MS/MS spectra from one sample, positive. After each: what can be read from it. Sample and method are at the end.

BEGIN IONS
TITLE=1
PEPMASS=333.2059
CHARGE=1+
81.0699 34 C6H9+
93.0698 17 C7H9+
95.0854 30 C7H11+
105.0698 20 C8H9+
107.0855 53 C8H11+
109.1012 37 C8H13+
119.0856 20 C9H11+
121.1012 31 C9H13+
131.0856 23 C10H11+
133.1012 27 C10H13+
145.1012 43 C11H13+ (loss of C9H16O4)
147.0805 23 C10H11O+ (loss of C10H18O3)
147.1168 29 C11H15+ (loss of C9H14O4)
149.0962 18 C10H13O+ (loss of C10H16O3)
159.1167 28 C12H15+ (loss of C8H14O4)
173.1324 18 C13H17+ (loss of C7H12O4)
185.1327 18 C14H17+ (loss of C6H12O4)
207.1130 42
209.1330 21
211.1482 26 C16H19+ (loss of C4H10O4)
241.1948 22 C18H25+ (loss of C2H4O4)
251.1790 51 C19H23+ (loss of CH6O4)
253.1982 18
259.2050 18 C18H27O+ (loss of C2H2O3)
269.1893 69 C19H25O+ (loss of CH2O2 + H2O)
270.1927 20
285.1225 19
287.2043 42
297.1839 38 C20H25O2+ (loss of 2 H2O)
299.1991 18
302.1613 67
305.2100 19 C19H29O3+ (loss of CO)
315.1953 60 C20H27O3+ (loss of H2O)
316.1983 19
317.2099 21
333.2061 100 C20H29O4+ (precursor)
END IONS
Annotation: Composition C20H29O4+; not identified further. Estimated probability 1.00. Observed at 192 s.

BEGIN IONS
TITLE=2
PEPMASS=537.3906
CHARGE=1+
70.0654 5 C4H8N+
84.0808 100 C5H10N+
85.0841 6
86.0964 9 C5H12N+
95.0853 3
120.0808 4 C8H10N+
129.1023 53 C6H13N2O+
130.0501 3
130.0864 41 C6H12NO2+
147.1128 31 C6H15N2O2+
148.0040 14
159.1164 3
337.2520 4
483.3616 3
501.3694 16 C30H49N2O4+ (loss of 2 H2O)
502.3737 6
519.3798 10 C30H51N2O5+ (loss of H2O)
520.3819 4
537.3904 56 C30H53N2O6+ (precursor)
END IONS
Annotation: Ion C30H53N2O6+, likely [M+H]+ of C30H52N2O6; structure open. Estimated probability 0.98. Observed at 194 s.
Chance of each structure for C30H52N2O6 [M+H]+: Lys-bMCA, CC(CCC(=O)NC(CCCCN)C(=O)O)C1CCC2C3C(O)C(O)C4CC(O)CCC4(C)C3CCC12C (in silico): 0.07; Lys-CA, CC(CCC(=O)NC(CCCCN)C(=O)O)C1CCC2C3C(O)CC4CC(O)CCC4(C)C3CC(O)C12C: 0.05; something else: 0.88

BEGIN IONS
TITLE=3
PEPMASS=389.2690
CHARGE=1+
57.0703 11 C4H9+
70.0654 5
71.0858 17 C5H11+
72.0811 5
81.0699 8 C6H9+
86.0964 11
93.0699 7 C7H9+
95.0855 10 C7H11+
105.0698 5 C8H9+
107.0855 10 C8H11+
109.1012 7 C8H13+
119.0856 8 C9H11+
121.1011 8 C9H13+
126.0220 9
131.0858 5 C10H11+
133.1014 7 C10H13+
135.1171 7 C10H15+
145.1013 8 C11H13+
147.1172 6 C11H15+
149.0233 100 C8H5O3+
157.1011 6 C12H13+
159.1167 9 C12H15+
161.1323 6 C12H17+
167.0338 11 C8H7O4+
167.1067 7 C10H15O2+
173.1324 6 C13H17+
179.1068 5 C11H15O2+
197.1330 4
211.1486 6 C16H19+ (loss of C8H18O4)
292.2269 4
335.2368 6 C24H31O+ (loss of 3 H2O)
353.2471 23 C24H33O2+ (loss of 2 H2O)
354.2501 9
371.2580 18 C24H35O3+ (loss of H2O)
372.2608 7
389.2694 8 C24H37O4+ (precursor)
END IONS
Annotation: Level 4: C24H37O4+. Observed at 195 s.

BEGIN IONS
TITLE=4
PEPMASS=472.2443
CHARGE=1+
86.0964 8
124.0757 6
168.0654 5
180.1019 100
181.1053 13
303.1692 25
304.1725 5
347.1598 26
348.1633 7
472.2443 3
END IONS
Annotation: No confident match or formula. Observed at 196 s.

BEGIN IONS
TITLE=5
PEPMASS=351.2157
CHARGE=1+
81.0700 35 C6H9+
86.0964 26
93.0698 34 C7H9+
95.0854 50 C7H11+
105.0699 28 C8H9+
107.0855 50 C8H11+
109.1012 50 C8H13+
119.0856 34 C9H11+
121.1012 40 C9H13+
123.1169 27 C9H15+
126.0220 59
131.0857 26 C10H11+
133.1013 33 C10H13+
135.1170 54 C10H15+
137.0964 24 C9H13O+
145.1012 49 C11H13+
147.1167 39 C11H15+
157.1009 35 C12H13+ (loss of C8H18O5)
159.1167 30 C12H15+ (loss of C8H16O5)
167.1067 29 C10H15O2+ (loss of C10H16O3)
171.1165 23 C13H15+ (loss of C7H16O5)
185.1327 25 C14H17+ (loss of C6H14O5)
209.1197 49
211.1479 37
251.1787 26 C19H23+ (loss of CH8O5)
253.1946 35 C19H25+ (loss of CH6O5)
269.1894 64 C19H25O+ (loss of CH6O4)
271.2092 57
287.1999 72 C19H27O2+ (loss of CH2O2 + H2O)
297.1885 28
299.1996 37
305.2095 50 C19H29O3+ (loss of CH2O2)
315.1942 47 C20H27O3+ (loss of 2 H2O)
317.2099 100
333.2043 57 C20H29O4+ (loss of H2O)
335.2282 27
END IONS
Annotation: Formula only (level 4): ion C20H31O5+; adduct uncertain. Observed at 199 s.

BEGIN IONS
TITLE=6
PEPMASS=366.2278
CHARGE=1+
81.0700 3
95.0855 4 C7H11+
107.0856 3
124.0758 5
145.0649 4
173.0961 4 C12H13O+ (loss of C8H19NO4)
187.1122 3
201.1640 3
209.1325 9
211.1119 23
211.1459 4
212.1152 5
249.1635 8 C19H21+ (loss of CH11NO5)
267.1739 100 C19H23O+ (loss of CH9NO4)
268.1773 24
269.1878 4
285.1846 32 C19H25O2+ (loss of CH7NO3)
285.2189 4
286.1879 8
287.1989 4
295.1683 3
303.1947 7 C19H27O3+ (loss of CH5NO2)
313.1795 20 C20H25O3+ (loss of 2 H2O + NH3)
313.2152 3
314.1828 6
331.1898 58 C20H27O4+ (loss of H2O + NH3)
332.1932 17
333.2016 4
END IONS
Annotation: Ion C20H32NO5+, likely [M+NH4]+ of C20H28O5; structure open. Estimated probability 0.94. Observed at 210 s.

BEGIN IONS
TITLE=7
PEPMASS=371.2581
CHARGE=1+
81.0687 18
93.0685 13
95.0841 20
101.0583 8
105.0686 11
107.0842 20
109.0999 11 C8H13+
119.0857 15 C9H11+
121.1013 16 C9H13+
131.0857 11 C10H11+
133.1013 17 C10H13+
135.1170 14 C10H15+
145.1013 21 C11H13+
147.1170 22 C11H15+
157.1012 18 C12H13+
159.1168 35 C12H15+
161.1324 19 C12H17+
171.1167 11 C13H15+
173.1324 13 C13H17+ (loss of C11H18O3)
185.1326 12 C14H17+ (loss of C10H18O3)
197.1328 9 C15H17+ (loss of C9H18O3)
199.1485 17 C15H19+ (loss of C9H16O3)
211.1484 17 C16H19+ (loss of C8H16O3)
213.1639 24 C16H21+ (loss of C8H14O3)
231.1741 8
247.1691 8 C16H23O2+ (loss of C8H12O)
252.1870 7
253.1944 9 C19H25+ (loss of C5H10O3)
271.2032 8
319.2429 8
335.2364 17 C24H31O+ (loss of 2 H2O)
337.2520 15
353.2473 46 C24H33O2+ (loss of H2O)
354.2468 13
355.2629 100
371.2580 41 C24H35O3+ (precursor)
END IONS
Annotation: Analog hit: 3a,4b,7a-trihydroxy-5b-cholanoic acid | CC(CCC(=O)O)C1CCC2C3C(O)CC4C(O)C(O)CCC4(C)C3CCC12C | [M+H-2H2O]+ | delta -2.0157 | -H2. That gives C24H35O3+. Treat the relationship as a lead only. Observed at 212 s.

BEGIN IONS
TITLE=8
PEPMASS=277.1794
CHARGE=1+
67.0545 10 C5H7+
69.0702 9
79.0545 13 C6H7+ (loss of C11H18O3)
81.0700 49 C6H9+ (loss of C11H16O3)
83.0857 13
91.0543 10 C7H7+ (loss of C10H18O3)
93.0699 20 C7H9+ (loss of C10H16O3)
95.0855 22 C7H11+ (loss of C10H14O3)
105.0700 20 C8H9+ (loss of C9H16O3)
107.0856 18 C8H11+ (loss of C9H14O3)
109.0648 20 C7H9O+ (loss of C10H16O2)
109.1014 17 C8H13+ (loss of C9H12O3)
117.0702 10 C9H9+ (loss of C8H16O3)
119.0858 13 C9H11+ (loss of C8H14O3)
121.1014 29 C9H13+ (loss of C8H12O3)
123.0806 26 C8H11O+ (loss of C9H14O2)
131.0857 29 C10H11+ (loss of C7H14O3)
133.1031 16
135.1171 14 C10H15+ (loss of C7H10O3)
143.0877 11
145.1013 12 C11H13+ (loss of C6H12O3)
147.1170 13 C11H15+ (loss of C6H10O3)
149.0232 8
157.1011 37 C12H13+ (loss of C5H12O3)
159.1172 9 C12H15+ (loss of C5H10O3)
171.1172 13 C13H15+ (loss of C4H10O3)
173.1325 12 C13H17+ (loss of C4H8O3)
193.1231 14 C12H17O2+ (loss of C5H8O)
203.1798 9
213.1640 100 C16H21+ (loss of CH2O2 + H2O)
214.1678 23
215.1067 10
231.1742 79 C16H23O+ (loss of CH2O2)
232.1777 22
259.1688 47 C17H23O2+ (loss of H2O)
260.1719 13
END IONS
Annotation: Level 3: related to the [M+H-H2O]+ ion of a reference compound, C=C1CCC2C(C)(C(=O)O)CCCC2(C)C1CCC(=CCO)CO, with -C3H6 (-42.0470 Da). That gives C17H25O3+. The link is tentative. Observed at 213 s.

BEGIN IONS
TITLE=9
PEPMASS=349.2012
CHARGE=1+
81.0701 18 C6H9+
95.0855 21 C7H11+
105.0700 17 C8H9+
107.0856 21 C8H11+
109.1013 30 C8H13+
119.0856 21 C9H11+
121.1012 18 C9H13+
126.0221 18
131.0857 16 C10H11+
133.1014 23 C10H13+
145.1013 17 C11H13+
147.0805 14 C10H11O+
147.1169 36 C11H15+
157.1013 13 C12H13+ (loss of C8H16O5)
159.1168 23 C12H15+ (loss of C8H14O5)
163.0752 13 C10H11O2+ (loss of C10H18O3)
193.1226 26 C12H17O2+ (loss of C8H12O3)
211.1480 14 C16H19+ (loss of C4H10O5)
239.1792 29 C18H23+ (loss of C2H6O5)
251.1793 16 C19H23+ (loss of CH6O5)
257.1893 30 C18H25O+ (loss of C2H4O4)
267.1738 36 C19H23O+ (loss of CH6O4)
268.1778 13
269.1895 37 C19H25O+ (loss of CH4O4)
285.1842 100 C19H25O2+ (loss of CH2O2 + H2O)
286.1877 24
287.1996 40 C19H27O2+ (loss of CH2O3)
303.1946 84 C19H27O3+ (loss of CH2O2)
304.1981 15
305.2099 34 C19H29O3+ (loss of CO2)
313.1790 40 C20H25O3+ (loss of 2 H2O)
315.1947 27
331.1899 65 C20H27O4+ (loss of H2O)
332.1924 20
333.2053 64
349.2003 29 C20H29O5+ (precursor)
END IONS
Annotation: Composition C20H29O5+; not identified further. Estimated probability 1.00. Observed at 214 s.

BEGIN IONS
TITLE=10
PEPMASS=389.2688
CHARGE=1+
81.0700 12 C6H9+
93.0699 9 C7H9+
95.0855 37 C7H11+
101.0597 10 C5H9O2+
105.0699 8 C8H9+
107.0855 10 C8H11+
109.1012 8 C8H13+
119.0856 8 C9H11+
121.1012 10 C9H13+
131.0857 9 C10H11+
133.1013 9 C10H13+
145.1013 12 C11H13+
147.1169 10 C11H15+
149.0234 37 C8H5O3+
157.1011 15 C12H13+
159.1168 14 C12H15+
185.1326 8 C14H17+
197.1327 9 C15H17+ (loss of C9H20O4)
199.1484 9 C15H19+ (loss of C9H18O4)
209.1327 8 C16H17+ (loss of C8H20O4)
211.1482 24 C16H19+ (loss of C8H18O4)
213.1638 8 C16H21+ (loss of C8H16O4)
223.1483 8
252.1867 13 C19H24+•
253.1934 13 C19H25+ (loss of C5H12O4)
270.1971 17 C19H26O+•
271.2033 10
317.2260 8 C24H29+ (loss of H8O4)
335.2363 32 C24H31O+ (loss of 3 H2O)
336.2396 11
353.2473 100 C24H33O2+ (loss of 2 H2O)
354.2502 34
355.2614 11
371.2580 69 C24H35O3+ (loss of H2O)
372.2609 25
389.2693 10 C24H37O4+ (precursor)
END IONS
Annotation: Composition C24H37O4+; not identified further. May be an in-source fragment. Estimated probability 1.00. Observed at 217 s.

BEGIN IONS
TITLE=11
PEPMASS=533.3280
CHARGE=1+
70.0654 11
72.0811 11
81.0701 11 C6H9+
85.0285 17
86.0965 23
95.0856 9 C7H11+
107.0855 14 C8H11+
109.1013 8 C8H13+
119.0855 10 C9H11+
120.0811 13
121.1013 14
126.0221 77 C2H8NO3S+
128.0706 13
133.1013 11 C10H13+
135.1171 9
145.1012 11 C11H13+
147.1170 9 C11H15+
159.1167 16 C12H15+
185.1325 8 C14H17+
199.1485 13 C15H19+
208.0638 15 C7H14NO4S+
209.1325 24
213.1640 14 C16H21+
225.1637 9 C17H21+
227.1429 25 C16H19O+
319.2415 28
320.2453 9
337.2521 64
338.2556 21
401.3046 13
410.2903 18
462.2675 100 C26H40NO4S+ (loss of H9NO3)
463.2712 37
464.2697 8
480.2779 52 C26H42NO5S+ (loss of 2 H2O + NH3)
481.2822 21
END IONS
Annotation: Level 3: C26H45NO7S | [M+NH4]+ | Taurocholic acid or isomer | CC(CCC(=O)NCCS(=O)(=O)O)C1CCC2C3C(O)CC4CC(O)CCC4(C)C3CC(O)C12C. Observed at 218 s.

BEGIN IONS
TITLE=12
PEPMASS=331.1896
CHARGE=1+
69.0702 3 C5H9+
81.0700 4 C6H9+
93.0699 3 C7H9+
95.0855 4 C7H11+
107.0855 4 C8H11+
109.1012 6 C8H13+
121.1013 4 C9H13+
126.0220 3
133.1013 4 C10H13+ (loss of C10H14O4)
135.1170 5 C10H15+ (loss of C10H12O4)
145.0649 19 C10H9O+ (loss of C10H18O3)
147.0806 3 C10H11O+ (loss of C10H16O3)
147.1170 5 C11H15+ (loss of C9H12O4)
159.1167 4 C12H15+ (loss of C8H12O4)
161.1324 5 C12H17+ (loss of C8H10O4)
163.0753 24 C10H11O2+ (loss of C10H16O2)
164.0788 3
171.0805 3 C12H11O+ (loss of C8H16O3)
171.1168 16 C13H15+ (loss of C7H12O4)
185.0962 3 C13H13O+ (loss of C7H14O3)
189.1275 3 C13H17O+ (loss of C7H10O3)
203.1068 3 C13H15O2+ (loss of C7H12O2)
209.1326 5 C16H17+ (loss of C4H10O4)
227.1429 5 C16H19O+ (loss of C4H8O3)
249.1640 7 C19H21+ (loss of CH6O4)
267.1738 10 C19H23O+ (loss of CH2O2 + H2O)
268.1772 3
269.1890 4 C19H25O+ (loss of CH2O3)
285.1843 10 C19H25O2+ (loss of CH2O2)
286.1877 3
287.1997 6 C19H27O2+ (loss of CO2)
313.1789 14 C20H25O3+ (loss of H2O)
313.2154 4
314.1821 4
315.1958 3
331.1899 100 C20H27O4+ (precursor)
END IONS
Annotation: Composition C20H27O4+; not identified further. Estimated probability 0.99. Observed at 220 s.

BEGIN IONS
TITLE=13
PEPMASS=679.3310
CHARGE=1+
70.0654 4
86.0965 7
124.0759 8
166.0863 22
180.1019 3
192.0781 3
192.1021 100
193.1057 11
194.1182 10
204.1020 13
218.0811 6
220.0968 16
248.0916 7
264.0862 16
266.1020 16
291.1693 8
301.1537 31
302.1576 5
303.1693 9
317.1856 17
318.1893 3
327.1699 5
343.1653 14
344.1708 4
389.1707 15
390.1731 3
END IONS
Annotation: No confident match or formula. Observed at 224 s.

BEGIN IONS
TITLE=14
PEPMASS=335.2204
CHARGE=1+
81.0700 33 C6H9+
93.0699 25 C7H9+
95.0855 40 C7H11+
105.0698 18 C8H9+
107.0856 24 C8H11+
109.1012 24 C8H13+
119.0856 20 C9H11+
121.1012 31 C9H13+
131.0857 19 C10H11+
133.1015 31 C10H13+
135.1170 30 C10H15+
137.0963 15 C9H13O+ (loss of C11H18O3)
139.1119 21 C9H15O+ (loss of C11H16O3)
145.1013 21 C11H13+ (loss of C9H18O4)
147.1171 46 C11H15+ (loss of C9H16O4)
149.1327 18 C11H17+ (loss of C9H14O4)
157.1012 16 C12H13+ (loss of C8H18O4)
159.1170 24 C12H15+ (loss of C8H16O4)
171.1169 17 C13H15+ (loss of C7H16O4)
173.1326 30 C13H17+ (loss of C7H14O4)
175.1121 14 C12H15O+ (loss of C8H16O3)
185.1328 33 C14H17+ (loss of C6H14O4)
187.1484 34 C14H19+ (loss of C6H12O4)
193.1226 27 C12H17O2+ (loss of C8H14O2)
197.1356 18
209.1323 14
211.1484 15
213.1636 32 C16H21+ (loss of C4H10O4)
253.1950 37 C19H25+ (loss of CH6O4)
271.2050 100 C19H27O+ (loss of CH2O2 + H2O)
272.2090 26
273.1884 17
289.2151 72 C19H29O2+ (loss of CH2O2)
290.2190 16
299.1993 25 C20H27O2+ (loss of 2 H2O)
317.2161 32
END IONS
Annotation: Ion C20H31O4+, likely [M+H]+ of C20H30O4; structure open. Estimated probability 0.93. Observed at 225 s.
Chance of each structure for C20H30O4 [M+H]+: Agathic acid, C=C1CCC2C(C)(C(=O)O)CCCC2(C)C1CCC(C)=CC(=O)O: 0.17; C=CC1(C)CC(O)C2(CCC3C(C)(C(=O)O)CCCC3(C)C2=O)C1: 0.11; CC1(C(=O)O)CCCC2(C)C3CCC4CC3(CCC12)CC4C(=O)O: 0.07; something else: 0.65

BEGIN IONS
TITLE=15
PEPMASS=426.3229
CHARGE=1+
71.0494 5 C4H7O+
81.0700 8 C6H9+
86.0965 5
93.0699 4 C7H9+
95.0854 8 C7H11+
105.0699 6 C8H9+
107.0856 7 C8H11+
109.1012 6 C8H13+
119.0858 6 C9H11+
121.1014 7 C9H13+
126.0221 4
131.0857 4 C10H11+
133.1012 5 C10H13+
135.1170 5 C10H15+
145.1012 7 C11H13+
147.1172 7 C11H15+
157.1010 4
159.1168 10 C12H15+
161.1324 7 C12H17+
173.1324 4 C13H17+
185.1330 5 C14H17+
199.1489 6 C15H19+
213.1639 7 C16H21+
227.1794 6 C17H23+ (loss of C7H21NO5)
245.1539 6
319.2416 4
337.2525 8 C24H33O+ (loss of H11NO4)
353.2487 4
354.2514 5
355.2630 100 C24H35O2+ (loss of H9NO3)
356.2664 30
371.2569 4
372.2612 5
373.2737 37 C24H37O3+ (loss of 2 H2O + NH3)
374.2777 13
391.2860 5 C24H39O4+ (loss of H2O + NH3)
END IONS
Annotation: cholic acid, CC(CCC(=O)O)C1CCC2C3C(O)CC4CC(O)CCC4(C)C3CC(O)C12C or a close isomer (C24H40O5, [M+NH4]+). Class: Steroids and steroid derivatives. Estimated probability 0.98. Observed at 227 s.
Chance of each structure for C24H40O5 [M+NH4]+: cholic acid, CC(CCC(=O)O)C1CCC2C3C(O)CC4CC(O)CCC4(C)C3CC(O)C12C: 0.45; Muricholic acid, CC(CCC(=O)O)C1CCC2C3C(O)C(O)C4CC(O)CCC4(C)C3CCC12C: 0.10; CC(CCC(=O)O)C1C(O)CC2C3C(O)CC4CCCCC4(C)C3CC(O)C21C: 0.07; CC(CCC(=O)O)C1CC(O)C2C3CCC4CC(O)CCC4(C)C3C(O)CC12C: 0.05; 1,3,12-Trihydroxycholan-24-oic acid, CC(CCC(=O)O)C1CCC2C3CCC4CC(O)CC(O)C4(C)C3CC(O)C12C: 0.04; something else: 0.29

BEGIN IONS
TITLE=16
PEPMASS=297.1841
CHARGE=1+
81.0700 3 C6H9+
93.0699 7 C7H9+
95.0855 4 C7H11+
107.0491 7 C7H7O+ (loss of C13H18O)
107.0855 6 C8H11+ (loss of C12H14O2)
109.1013 3 C8H13+ (loss of C12H12O2)
119.0857 4 C9H11+ (loss of C11H14O2)
121.1013 4 C9H13+ (loss of C11H12O2)
131.0858 10 C10H11+ (loss of C10H14O2)
133.0650 9 C9H9O+ (loss of C11H16O)
133.1013 4 C10H13+ (loss of C10H12O2)
143.0857 3 C11H11+ (loss of C9H14O2)
145.1013 58 C11H13+ (loss of C9H12O2)
146.1046 8
147.1170 3 C11H15+ (loss of C9H10O2)
149.1325 3 C11H17+ (loss of C9H8O2)
157.1011 7 C12H13+ (loss of C8H12O2)
159.1170 2 C12H15+ (loss of C8H10O2)
169.1012 5 C13H13+ (loss of C7H12O2)
171.1169 8 C13H15+ (loss of C7H10O2)
181.1011 3 C14H13+ (loss of C6H12O2)
183.1170 5 C14H15+ (loss of C6H10O2)
195.1171 15 C15H15+ (loss of C5H10O2)
196.1211 4
197.1330 4 C15H17+ (loss of C5H8O2)
209.0810 3
209.1326 8 C16H17+ (loss of C4H8O2)
211.1486 3 C16H19+ (loss of C4H6O2)
236.1558 16 C18H20+•
237.1614 8
251.1791 24 C19H23+ (loss of CH2O2)
252.1825 7
253.1946 8 C19H25+ (loss of CO2)
282.1608 14 C19H22O2+•
283.1643 4
297.1841 100 C20H25O2+ (precursor)
END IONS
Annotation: Composition C20H25O2+; not identified further. Estimated probability 1.00. Observed at 229 s.

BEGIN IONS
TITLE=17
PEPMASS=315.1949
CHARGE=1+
59.0496 2 C3H7O+
93.0698 5 C7H9+
95.0854 4 C7H11+
105.0699 2 C8H9+
107.0855 3 C8H11+
109.1012 2 C8H13+
119.0856 4 C9H11+ (loss of C11H16O3)
121.1013 3 C9H13+ (loss of C11H14O3)
131.0857 4 C10H11+ (loss of C10H16O3)
133.1013 3 C10H13+ (loss of C10H14O3)
137.0963 2 C9H13O+ (loss of C11H14O2)
143.0857 2 C11H11+ (loss of C9H16O3)
145.1013 30 C11H13+ (loss of C9H14O3)
146.1046 4
149.0961 3 C10H13O+ (loss of C10H14O2)
155.0854 2 C12H11+ (loss of C8H16O3)
157.1010 4 C12H13+ (loss of C8H14O3)
169.1011 3 C13H13+ (loss of C7H14O3)
171.1167 4 C13H15+ (loss of C7H12O3)
175.1118 2 C12H15O+ (loss of C8H12O2)
183.1171 3 C14H15+ (loss of C6H12O3)
195.1171 9 C15H15+ (loss of C5H12O3)
209.1326 5 C16H17+ (loss of C4H10O3)
211.1481 4 C16H19+ (loss of C4H8O3)
236.1557 4 C18H20+•
251.1790 15 C19H23+ (loss of CH2O2 + H2O)
252.1824 4
253.1947 3 C19H25+ (loss of CH2O3)
269.1894 11 C19H25O+ (loss of CH2O2)
270.1928 3
271.2045 3 C19H27O+ (loss of CO2)
282.1606 3 C19H22O2+•
297.1841 20 C20H25O2+ (loss of H2O)
298.1873 6
299.1982 2
315.1950 100 C20H27O3+ (precursor)
END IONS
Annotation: Composition C20H27O3+; not identified further. Estimated probability 1.00. Observed at 231 s.

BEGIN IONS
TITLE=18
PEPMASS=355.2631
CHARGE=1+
67.0545 4 C5H7+
81.0700 14 C6H9+
93.0698 9 C7H9+
95.0855 15 C7H11+
101.0597 6 C5H9O2+
105.0699 13 C8H9+
107.0855 15 C8H11+
109.1012 10 C8H13+
117.0699 4 C9H9+
119.0856 12 C9H11+
121.1012 10 C9H13+
131.0856 9 C10H11+
133.1013 14 C10H13+
135.1170 9 C10H15+
145.1013 17 C11H13+
147.1169 17 C11H15+
149.1324 5 C11H17+
157.1012 6 C12H13+ (loss of C12H22O2)
159.1168 23 C12H15+ (loss of C12H20O2)
161.1324 13 C12H17+ (loss of C12H18O2)
171.1167 6 C13H15+ (loss of C11H20O2)
173.1324 8 C13H17+ (loss of C11H18O2)
175.1481 6 C13H19+ (loss of C11H16O2)
185.1326 8 C14H17+ (loss of C10H18O2)
187.1483 5 C14H19+ (loss of C10H16O2)
199.1484 10 C15H19+ (loss of C9H16O2)
200.2010 9
213.1638 19 C16H21+ (loss of C8H14O2)
215.1796 4 C16H23+ (loss of C8H12O2)
227.1791 7 C17H23+ (loss of C7H12O2)
241.1947 7 C18H25+ (loss of C6H10O2)
245.1531 7 C16H21O2+ (loss of C8H14)
247.1689 4 C16H23O2+ (loss of C8H12)
319.2413 6 C24H31+ (loss of 2 H2O)
337.2519 8 C24H33O+ (loss of H2O)
355.2632 100 C24H35O2+ (precursor)
END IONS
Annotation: Composition C24H35O2+; not identified further. May be an in-source fragment. Estimated probability 1.00. Observed at 232 s.

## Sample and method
Organism: Mus musculus
Mass spectrometer: Q-Exactive
Preparation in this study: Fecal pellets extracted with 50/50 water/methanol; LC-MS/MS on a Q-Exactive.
This injection: latitude and longitude as deposited: 32.84 N, 117.26 W; dose: 8 weeks; cage: 3; extract: 50/50 water/methanol; treatment: room air control; setting: On counter; material: feces; time: collection 9; medium: high-fat diet; genotype: LDLR knockout
Project: Mouse Fecal Metabolites
MassIVE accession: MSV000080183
